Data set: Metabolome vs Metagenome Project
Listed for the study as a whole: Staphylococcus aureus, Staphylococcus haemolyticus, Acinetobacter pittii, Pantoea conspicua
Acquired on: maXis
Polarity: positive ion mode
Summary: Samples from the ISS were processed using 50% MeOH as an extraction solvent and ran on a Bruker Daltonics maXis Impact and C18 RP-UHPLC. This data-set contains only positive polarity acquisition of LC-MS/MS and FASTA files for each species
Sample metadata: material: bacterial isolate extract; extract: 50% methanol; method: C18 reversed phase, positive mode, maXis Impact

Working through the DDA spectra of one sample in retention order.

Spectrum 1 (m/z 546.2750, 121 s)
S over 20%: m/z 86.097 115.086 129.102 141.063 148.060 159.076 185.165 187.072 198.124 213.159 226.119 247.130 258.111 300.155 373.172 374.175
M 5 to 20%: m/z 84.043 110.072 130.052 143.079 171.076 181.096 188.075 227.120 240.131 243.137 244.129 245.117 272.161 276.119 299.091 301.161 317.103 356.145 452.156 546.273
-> C23H40N5O10+; most likely C23H39N5O10 as [M+H]+. No structure assigned.
Annotated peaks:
  m/z 546.273 C23H40N5O10+ precursor
  m/z 374.175 C12H28N3O10+ (C11H12N2 lost)
  m/z 373.172 C15H25N4O7+ (C8H15NO3 lost)
  m/z 356.145 C15H22N3O7+ (C8H18N2O3 lost)
  m/z 300.155 C13H22N3O5+
  m/z 276.119 C10H18N3O6+
  m/z 272.161 C12H22N3O4+
  m/z 247.130 C10H19N2O5+
  m/z 245.117 C15H17O3+
  m/z 244.129 C10H18N3O4+
  m/z 243.137 C16H19O2+
  m/z 226.119 C10H16N3O3+
  m/z 213.159 C11H21N2O2+
  m/z 198.124 C9H16N3O2+
  m/z 187.072 C7H11N2O4+
  m/z 185.165 C10H21N2O+
  m/z 181.096 C9H13N2O2+
  m/z 171.076 C7H11N2O3+
  m/z 159.076 C6H11N2O3+
  m/z 148.060 C5H10NO4+
  m/z 130.052 C8H6N2+•
  m/z 129.102 C6H13N2O+
  m/z 115.086 C5H11N2O+
  m/z 86.097 C5H12N+
  m/z 84.043 C4H6NO+

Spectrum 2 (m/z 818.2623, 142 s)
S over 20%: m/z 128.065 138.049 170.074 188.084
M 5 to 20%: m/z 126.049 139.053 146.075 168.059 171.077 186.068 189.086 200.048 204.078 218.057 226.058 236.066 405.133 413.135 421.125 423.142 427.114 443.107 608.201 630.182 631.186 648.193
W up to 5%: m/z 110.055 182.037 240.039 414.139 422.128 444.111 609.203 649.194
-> Not annotated.

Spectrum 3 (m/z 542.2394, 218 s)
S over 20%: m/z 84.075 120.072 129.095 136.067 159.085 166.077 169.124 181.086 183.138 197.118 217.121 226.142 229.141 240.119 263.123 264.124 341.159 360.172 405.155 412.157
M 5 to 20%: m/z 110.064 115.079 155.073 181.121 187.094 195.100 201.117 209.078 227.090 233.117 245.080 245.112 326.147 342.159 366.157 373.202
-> Unassigned.

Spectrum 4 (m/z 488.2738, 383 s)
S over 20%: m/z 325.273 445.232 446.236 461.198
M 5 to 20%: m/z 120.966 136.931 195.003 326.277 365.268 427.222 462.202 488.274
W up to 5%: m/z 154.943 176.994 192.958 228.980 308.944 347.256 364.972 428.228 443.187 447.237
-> C22H44NNaO7P+; most likely C22H44NO7P as [M+Na]+. No structure assigned. Likely class: Glycerophospholipids.
Annotated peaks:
  m/z 488.274 C22H44NNaO7P+ precursor
  m/z 445.232 C20H39NaO7P+ (C2H5N lost)
  m/z 427.222 C20H37NaO6P+ (C2H7NO lost)
  m/z 365.268 C20H38NaO4+ (C2H6NO3P lost)
  m/z 325.273 C20H37O3+ (C2H7NNaO4P lost)
  m/z 195.003 C3H9NaO6P+

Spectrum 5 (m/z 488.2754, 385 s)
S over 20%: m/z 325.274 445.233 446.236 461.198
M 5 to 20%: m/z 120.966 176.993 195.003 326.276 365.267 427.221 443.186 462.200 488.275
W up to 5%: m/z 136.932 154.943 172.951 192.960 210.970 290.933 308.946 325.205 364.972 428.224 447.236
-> C22H44NNaO7P+; most likely C22H44NO7P as [M+Na]+. No structure assigned. Likely class: Glycerophospholipids.
Annotated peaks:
  m/z 488.275 C22H44NNaO7P+ precursor
  m/z 445.233 C20H39NaO7P+ (C2H5N lost)
  m/z 427.221 C20H37NaO6P+ (C2H7NO lost)
  m/z 365.267 C20H38NaO4+ (C2H6NO3P lost)
  m/z 325.274 C20H37O3+ (C2H7NNaO4P lost)
  m/z 195.003 C3H9NaO6P+
  m/z 176.993 C3H7NaO5P+

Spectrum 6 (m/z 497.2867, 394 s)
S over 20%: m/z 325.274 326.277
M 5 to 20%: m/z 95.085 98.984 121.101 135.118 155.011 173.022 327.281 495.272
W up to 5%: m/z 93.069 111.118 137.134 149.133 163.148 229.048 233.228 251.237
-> C23H46O9P+; most likely C23H45O9P as [M+H]+. No structure assigned. Likely class: Glycerophospholipids.
Annotated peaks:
  m/z 325.274 C20H37O3+ (C3H9O6P lost)
  m/z 251.237 C17H31O+
  m/z 173.022 C3H10O6P+
  m/z 155.011 C3H8O5P+
  m/z 121.101 C9H13+
  m/z 98.984 H4O4P+
  m/z 95.085 C7H11+

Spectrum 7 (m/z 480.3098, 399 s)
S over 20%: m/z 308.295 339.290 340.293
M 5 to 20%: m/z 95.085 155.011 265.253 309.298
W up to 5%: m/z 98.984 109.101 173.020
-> lysophosphatidylethanolamine; LPE 18:1; C23H46NO7P; [M+H]+.
Annotated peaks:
  m/z 339.290 C21H39O3+ (C2H8NO4P lost)
  m/z 308.295 C20H38NO+ (C3H9O6P lost)
  m/z 265.253 C18H33O+
  m/z 155.011 C3H8O5P+
  m/z 109.101 C8H13+
  m/z 98.984 H4O4P+
  m/z 95.085 C7H11+

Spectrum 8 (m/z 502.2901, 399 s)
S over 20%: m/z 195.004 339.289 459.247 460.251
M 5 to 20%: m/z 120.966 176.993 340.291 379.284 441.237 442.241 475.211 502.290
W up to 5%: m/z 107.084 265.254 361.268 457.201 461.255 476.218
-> C23H46NNaO7P+; most likely C23H46NO7P as [M+Na]+. No structure assigned. Likely class: Glycerophospholipids.
Annotated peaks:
  m/z 502.290 C23H46NNaO7P+ precursor
  m/z 459.247 C21H41NaO7P+ (C2H5N lost)
  m/z 441.237 C21H39NaO6P+ (C2H7NO lost)
  m/z 339.289 C21H39O3+ (C2H7NNaO4P lost)
  m/z 176.993 C3H7NaO5P+

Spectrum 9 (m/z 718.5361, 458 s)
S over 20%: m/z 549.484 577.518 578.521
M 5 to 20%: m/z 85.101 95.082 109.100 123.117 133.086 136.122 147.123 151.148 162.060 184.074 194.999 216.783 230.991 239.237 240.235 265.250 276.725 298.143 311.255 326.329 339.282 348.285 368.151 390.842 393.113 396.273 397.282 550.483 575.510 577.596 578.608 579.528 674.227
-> Composition C39H77NO8P+; not identified further. Likely class: Glycerophospholipids.
Annotated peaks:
  m/z 577.518 C37H69O4+ (C2H8NO4P lost)
  m/z 550.483 C34H64NO4+ (C5H13O4P lost)
  m/z 549.484 C35H65O4+ (C4H12NO4P lost)
  m/z 396.273 C22H38NO5+
  m/z 298.143 C18H20NO3+
  m/z 239.237 C16H31O+
  m/z 184.074 C5H15NO4P+
  m/z 151.148 C11H19+
  m/z 123.117 C9H15+
  m/z 109.100 C8H13+
  m/z 85.101 C6H13+

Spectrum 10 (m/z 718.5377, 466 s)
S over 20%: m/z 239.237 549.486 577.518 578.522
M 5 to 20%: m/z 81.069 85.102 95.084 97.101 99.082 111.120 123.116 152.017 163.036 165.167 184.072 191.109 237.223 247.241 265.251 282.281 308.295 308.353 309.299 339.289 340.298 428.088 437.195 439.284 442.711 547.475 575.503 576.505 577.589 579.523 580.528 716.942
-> Composition C39H77NO8P+; not identified further. Likely class: Glycerophospholipids.
Annotated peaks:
  m/z 577.518 C37H69O4+ (C2H8NO4P lost)
  m/z 575.503 C37H67O4+ (C2H10NO4P lost)
  m/z 549.486 C35H65O4+ (C4H12NO4P lost)
  m/z 439.284 C21H44O7P+
  m/z 340.298 C24H38N+
  m/z 339.289 C21H39O3+
  m/z 308.295 C20H38NO+
  m/z 265.251 C18H33O+
  m/z 247.241 C18H31+
  m/z 239.237 C16H31O+
  m/z 184.072 C5H15NO4P+
  m/z 123.116 C9H15+
  m/z 97.101 C7H13+
  m/z 81.069 C6H9+

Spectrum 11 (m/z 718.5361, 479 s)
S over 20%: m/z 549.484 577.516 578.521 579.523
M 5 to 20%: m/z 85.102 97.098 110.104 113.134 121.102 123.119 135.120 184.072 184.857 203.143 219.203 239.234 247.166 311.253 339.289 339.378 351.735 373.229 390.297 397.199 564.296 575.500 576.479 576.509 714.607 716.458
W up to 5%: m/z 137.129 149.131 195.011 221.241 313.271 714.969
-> Composition C39H77NO8P+; not identified further. Likely class: Glycerophospholipids.
Annotated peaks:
  m/z 577.516 C37H69O4+ (C2H8NO4P lost)
  m/z 576.509 C33H71NO4P+ (C6H6O4 lost)
  m/z 575.500 C37H67O4+ (C2H10NO4P lost)
  m/z 549.484 C35H65O4+ (C4H12NO4P lost)
  m/z 397.199 C17H34O8P+
  m/z 339.289 C21H39O3+
  m/z 203.143 C14H19O+
  m/z 121.102 C9H13+

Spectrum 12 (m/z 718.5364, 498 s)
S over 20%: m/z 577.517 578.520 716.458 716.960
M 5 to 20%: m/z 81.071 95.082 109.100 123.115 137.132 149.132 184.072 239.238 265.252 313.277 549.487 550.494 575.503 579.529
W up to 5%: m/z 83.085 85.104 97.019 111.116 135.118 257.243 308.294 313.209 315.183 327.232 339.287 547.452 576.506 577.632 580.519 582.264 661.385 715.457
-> Composition C39H77NO8P+; not identified further. Likely class: Glycerophospholipids.
Annotated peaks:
  m/z 577.517 C37H69O4+ (C2H8NO4P lost)
  m/z 575.503 C37H67O4+ (C2H10NO4P lost)
  m/z 549.487 C35H65O4+ (C4H12NO4P lost)
  m/z 308.294 C20H38NO+
  m/z 265.252 C18H33O+
  m/z 239.238 C16H31O+
  m/z 184.072 C5H15NO4P+
  m/z 149.132 C11H17+
  m/z 137.132 C10H17+
  m/z 109.100 C8H13+
  m/z 81.071 C6H9+

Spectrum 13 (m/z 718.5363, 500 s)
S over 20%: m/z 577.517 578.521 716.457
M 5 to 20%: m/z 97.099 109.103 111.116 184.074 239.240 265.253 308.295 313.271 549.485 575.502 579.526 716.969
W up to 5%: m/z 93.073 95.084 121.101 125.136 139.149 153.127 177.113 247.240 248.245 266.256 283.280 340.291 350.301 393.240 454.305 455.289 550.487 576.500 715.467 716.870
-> Composition C39H77NO8P+; not identified further. Likely class: Glycerophospholipids.
Annotated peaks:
  m/z 577.517 C37H69O4+ (C2H8NO4P lost)
  m/z 576.500 C36H66NO4+ (C3H11O4P lost)
  m/z 575.502 C37H67O4+ (C2H10NO4P lost)
  m/z 549.485 C35H65O4+ (C4H12NO4P lost)
  m/z 313.271 C19H37O3+
  m/z 308.295 C20H38NO+
  m/z 265.253 C18H33O+
  m/z 184.074 C5H15NO4P+

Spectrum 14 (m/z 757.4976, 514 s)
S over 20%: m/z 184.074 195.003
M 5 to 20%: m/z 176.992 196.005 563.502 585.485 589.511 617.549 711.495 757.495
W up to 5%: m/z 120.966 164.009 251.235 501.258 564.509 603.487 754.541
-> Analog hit: PG 32:0 | [M+Na]+ | delta +12.0000 | +C. That gives C39H75O10P ([M+Na]+). The scaffold is a hypothesis.
Annotated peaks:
  m/z 757.495 C39H75NaO10P+ precursor
  m/z 251.235 C15H32NaO+
  m/z 195.003 C3H9NaO6P+
  m/z 184.074 C9H12O4+•
  m/z 176.992 C3H7NaO5P+

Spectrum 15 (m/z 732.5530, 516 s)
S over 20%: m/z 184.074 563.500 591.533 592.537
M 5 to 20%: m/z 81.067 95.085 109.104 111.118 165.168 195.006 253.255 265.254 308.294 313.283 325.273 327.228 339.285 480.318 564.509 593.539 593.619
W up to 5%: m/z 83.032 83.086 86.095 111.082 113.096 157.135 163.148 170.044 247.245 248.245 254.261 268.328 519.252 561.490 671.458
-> Composition C40H79NO8P+; not identified further. Likely class: Glycerophospholipids.
Annotated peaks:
  m/z 591.533 C38H71O4+ (C2H8NO4P lost)
  m/z 564.509 C32H71NO4P+ (C8H8O4 lost)
  m/z 563.500 C36H67O4+ (C4H12NO4P lost)
  m/z 327.228 C15H36O5P+
  m/z 325.273 C20H37O3+
  m/z 308.294 C20H38NO+
  m/z 195.006 C5H8O6P+
  m/z 184.074 C5H15NO4P+
  m/z 163.148 C12H19+
  m/z 111.118 C8H15+
  m/z 95.085 C7H11+
  m/z 86.095 C5H12N+
  m/z 83.086 C6H11+

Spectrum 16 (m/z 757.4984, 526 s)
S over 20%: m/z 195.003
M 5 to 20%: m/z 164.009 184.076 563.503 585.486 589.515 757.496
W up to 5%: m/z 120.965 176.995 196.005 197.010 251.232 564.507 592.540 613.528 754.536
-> C39H75NaO10P+; most likely C39H75O10P as [M+Na]+. No structure assigned. Likely class: Glycerophospholipids.
Annotated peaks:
  m/z 757.496 C39H75NaO10P+ precursor
  m/z 195.003 C3H9NaO6P+
